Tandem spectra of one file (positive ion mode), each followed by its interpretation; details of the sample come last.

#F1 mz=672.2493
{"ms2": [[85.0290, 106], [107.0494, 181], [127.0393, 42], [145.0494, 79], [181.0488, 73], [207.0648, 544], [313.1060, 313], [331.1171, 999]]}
Ion C30H42NO16+, likely [M+NH4]+ of C30H38O16; structure open. (p = 0.96). Observed at 5.5 min.
Annotated peaks: 85.0290 C4H5O2+ | 107.0494 C7H7O+ | 127.0393 C6H7O3+ | 145.0494 C6H9O4+ | 181.0488 C9H9O4+ | 207.0648 C11H11O4+ | 331.1171 C18H19O6+

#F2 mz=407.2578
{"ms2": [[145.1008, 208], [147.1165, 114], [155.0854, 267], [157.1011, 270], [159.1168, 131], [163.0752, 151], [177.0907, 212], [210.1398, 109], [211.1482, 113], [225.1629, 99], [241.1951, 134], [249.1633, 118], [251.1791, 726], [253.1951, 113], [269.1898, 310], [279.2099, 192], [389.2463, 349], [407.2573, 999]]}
Composition C27H35O3+; not identified further. (p = 0.99). Observed at 5.5 min.
Chance of each structure for C27H38O5 [M+H-2H2O]+: C=C1C(=CC=C2CCCC3(C)C2CCC3C(C)C2CC=C(CO)C(=O)O2)CC(O)CC1O: 20% | not listed: 80%
Annotated peaks: 145.1008 C11H13+ | 147.1165 C11H15+ | 155.0854 C12H11+ | 157.1011 C12H13+ | 159.1168 C12H15+ | 163.0752 C10H11O2+ | 177.0907 C11H13O2+ | 210.1398 C16H18+• | 211.1482 C16H19+ | 225.1629 C17H21+ | 241.1951 C18H25+ | 249.1633 C19H21+ | 251.1791 C19H23+ | 253.1951 C19H25+ | 269.1898 C19H25O+ | 407.2573 C27H35O3+ precursor

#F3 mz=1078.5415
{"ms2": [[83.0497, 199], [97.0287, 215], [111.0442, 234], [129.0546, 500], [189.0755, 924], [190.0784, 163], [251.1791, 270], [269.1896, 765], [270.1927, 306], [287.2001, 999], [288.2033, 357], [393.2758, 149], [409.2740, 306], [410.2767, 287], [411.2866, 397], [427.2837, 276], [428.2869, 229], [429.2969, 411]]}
Composition C51H84NO23+; not identified further. Likely class: Steroids and steroid derivatives. (p = 1.00). Observed at 5.5 min.
Annotated peaks: 83.0497 C5H7O+ | 97.0287 C5H5O2+ | 111.0442 C6H7O2+ | 129.0546 C6H9O3+ | 189.0755 C8H13O5+ | 251.1791 C19H23+ | 269.1896 C19H25O+ | 287.2001 C19H27O2+ | 409.2740 C27H37O3+ | 427.2837 C27H39O4+ | 428.2869 C19H42NO9+

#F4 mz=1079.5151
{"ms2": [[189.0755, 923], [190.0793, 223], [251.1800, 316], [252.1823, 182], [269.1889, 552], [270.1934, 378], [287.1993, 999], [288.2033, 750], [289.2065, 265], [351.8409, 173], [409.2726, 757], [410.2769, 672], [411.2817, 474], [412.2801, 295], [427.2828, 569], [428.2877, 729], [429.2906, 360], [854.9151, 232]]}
No annotation. Observed at 5.5 min.

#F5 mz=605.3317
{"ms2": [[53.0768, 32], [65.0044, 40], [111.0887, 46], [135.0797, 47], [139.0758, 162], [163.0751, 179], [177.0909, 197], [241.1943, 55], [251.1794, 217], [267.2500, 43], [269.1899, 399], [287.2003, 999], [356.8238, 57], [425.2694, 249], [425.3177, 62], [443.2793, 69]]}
Composition C33H49O10+; not identified further. Likely class: Steroids and steroid derivatives. (p = 0.98). Observed at 5.6 min.
Annotated peaks: 135.0797 C9H11O+ | 139.0758 C8H11O2+ | 163.0751 C10H11O2+ | 177.0909 C11H13O2+ | 241.1943 C18H25+ | 251.1794 C19H23+ | 269.1899 C19H25O+ | 287.2003 C19H27O2+ | 425.2694 C27H37O4+ | 443.2793 C27H39O5+

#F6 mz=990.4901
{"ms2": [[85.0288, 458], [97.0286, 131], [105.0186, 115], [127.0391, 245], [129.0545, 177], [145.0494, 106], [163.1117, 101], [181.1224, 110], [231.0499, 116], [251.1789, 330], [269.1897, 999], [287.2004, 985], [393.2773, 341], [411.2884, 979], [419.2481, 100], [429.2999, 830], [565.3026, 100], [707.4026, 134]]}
Ion C47H76NO21+, likely [M+NH4]+ of C47H72O21; structure open. (p = 0.99). Observed at 5.6 min.
Annotated peaks: 85.0288 C4H5O2+ | 97.0286 C5H5O2+ | 105.0186 C3H5O4+ | 127.0391 C6H7O3+ | 129.0545 C6H9O3+ | 145.0494 C6H9O4+ | 163.1117 C11H15O+ | 181.1224 C11H17O2+ | 231.0499 C9H11O7+ | 251.1789 C19H23+ | 269.1897 C19H25O+ | 287.2004 C19H27O2+ | 411.2884 C27H39O3+ | 429.2999 C27H41O4+ | 565.3026 C30H45O10+ | 707.4026 C38H59O12+

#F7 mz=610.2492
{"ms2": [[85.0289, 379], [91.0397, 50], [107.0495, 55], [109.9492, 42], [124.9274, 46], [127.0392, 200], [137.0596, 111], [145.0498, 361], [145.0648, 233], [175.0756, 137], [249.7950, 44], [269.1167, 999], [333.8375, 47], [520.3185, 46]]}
Ion C29H40NO13+, likely [M+NH4]+ of C29H36O13; structure open. (p = 0.97). Observed at 5.6 min.
Annotated peaks: 85.0289 C4H5O2+ | 91.0397 C3H7O3+ | 107.0495 C7H7O+ | 127.0392 C6H7O3+ | 137.0596 C8H9O2+ | 145.0498 C6H9O4+ | 145.0648 C10H9O+ | 175.0756 C11H11O2+ | 269.1167 C17H17O3+

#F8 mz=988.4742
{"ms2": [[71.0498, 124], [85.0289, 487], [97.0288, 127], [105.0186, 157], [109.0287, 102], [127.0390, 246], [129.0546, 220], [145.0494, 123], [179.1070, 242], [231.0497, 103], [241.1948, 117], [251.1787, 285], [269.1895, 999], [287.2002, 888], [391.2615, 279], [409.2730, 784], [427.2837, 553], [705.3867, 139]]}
Ion C47H74NO21+, likely [M+NH4]+ of C47H70O21; structure open. Likely class: Steroids and steroid derivatives. (p = 0.98). Observed at 5.7 min.
Annotated peaks: 71.0498 C4H7O+ | 85.0289 C4H5O2+ | 97.0288 C5H5O2+ | 105.0186 C3H5O4+ | 109.0287 C6H5O2+ | 127.0390 C6H7O3+ | 129.0546 C6H9O3+ | 145.0494 C6H9O4+ | 179.1070 C11H15O2+ | 231.0497 C9H11O7+ | 241.1948 C18H25+ | 251.1787 C19H23+ | 269.1895 C19H25O+ | 287.2002 C19H27O2+ | 409.2730 C27H37O3+ | 427.2837 C27H39O4+ | 705.3867 C38H57O12+

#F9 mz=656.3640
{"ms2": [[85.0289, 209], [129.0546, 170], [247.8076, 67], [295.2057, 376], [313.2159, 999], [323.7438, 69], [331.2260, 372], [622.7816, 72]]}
Ion C33H54NO12+, likely [M+NH4]+ of C33H50O12; structure open. (p = 0.99). Observed at 5.7 min.
Annotated peaks: 85.0289 C4H5O2+ | 129.0546 C6H9O3+ | 295.2057 C21H27O+ | 313.2159 C21H29O2+ | 331.2260 C21H31O3+

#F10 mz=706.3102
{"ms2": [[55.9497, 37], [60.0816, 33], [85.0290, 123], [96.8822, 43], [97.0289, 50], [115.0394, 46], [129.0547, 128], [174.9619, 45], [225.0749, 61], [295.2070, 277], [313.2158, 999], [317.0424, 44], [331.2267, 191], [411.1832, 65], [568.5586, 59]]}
Ion C32H52NO14S+, likely [M+NH4]+ of C32H48O14S; structure open. Likely class: Steroids and steroid derivatives. (p = 0.96). Observed at 5.9 min.
Chance of each structure for C32H48O14S [M+NH4]+: CC(=O)C1=CCC2C3CC=C4CC(OS(=O)(=O)O)CC(OC5OCC(O)C(O)C5OC5OC(C)C(O)C(O)C5O)C4(C)C3CCC12C (in silico): 21% | not listed: 79%
Annotated peaks: 85.0290 C4H5O2+ | 97.0289 C5H5O2+ | 115.0394 C5H7O3+ | 129.0547 C6H9O3+ | 225.0749 C11H13O5+ | 313.2158 C21H29O2+ | 331.2267 C21H31O3+ | 411.1832 C21H31O6S+

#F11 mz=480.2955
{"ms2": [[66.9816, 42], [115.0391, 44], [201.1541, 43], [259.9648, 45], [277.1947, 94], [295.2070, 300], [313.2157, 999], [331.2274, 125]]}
Composition C26H42NO7+; not identified further. (p = 0.99). Observed at 5.9 min.
Annotated peaks: 115.0391 C5H7O3+ | 313.2157 C21H29O2+ | 331.2274 C21H31O3+

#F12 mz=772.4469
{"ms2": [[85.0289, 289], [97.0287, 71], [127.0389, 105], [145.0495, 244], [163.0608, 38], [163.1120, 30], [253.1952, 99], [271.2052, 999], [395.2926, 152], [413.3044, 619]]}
Ion C39H66NO14+, likely [M+NH4]+ of C39H62O14; structure open. (p = 0.99). Observed at 6.2 min.
Chance of each structure for C39H62O14 [M+NH4]+: C=C1CCC2(OC1)OC1CC3C4CCC5CC(OC6OC(CO)C(O)C(O)C6OC6OC(CO)C(O)C(O)C6O)CCC5(C)C4CC(O)C3(C)C1C2C: 10% | not listed: 90%
Annotated peaks: 85.0289 C4H5O2+ | 97.0287 C5H5O2+ | 127.0389 C6H7O3+ | 145.0495 C6H9O4+ | 253.1952 C19H25+ | 271.2052 C19H27O+ | 413.3044 C27H41O3+

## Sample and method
Organism: Ruscus aculeatus
Mass spectrometer: Orbitrap Fusion
Study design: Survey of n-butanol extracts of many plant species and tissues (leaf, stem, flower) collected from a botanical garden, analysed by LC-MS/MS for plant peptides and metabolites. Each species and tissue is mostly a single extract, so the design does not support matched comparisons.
Material: flower
Setting: botanical garden, adult live plants
Title: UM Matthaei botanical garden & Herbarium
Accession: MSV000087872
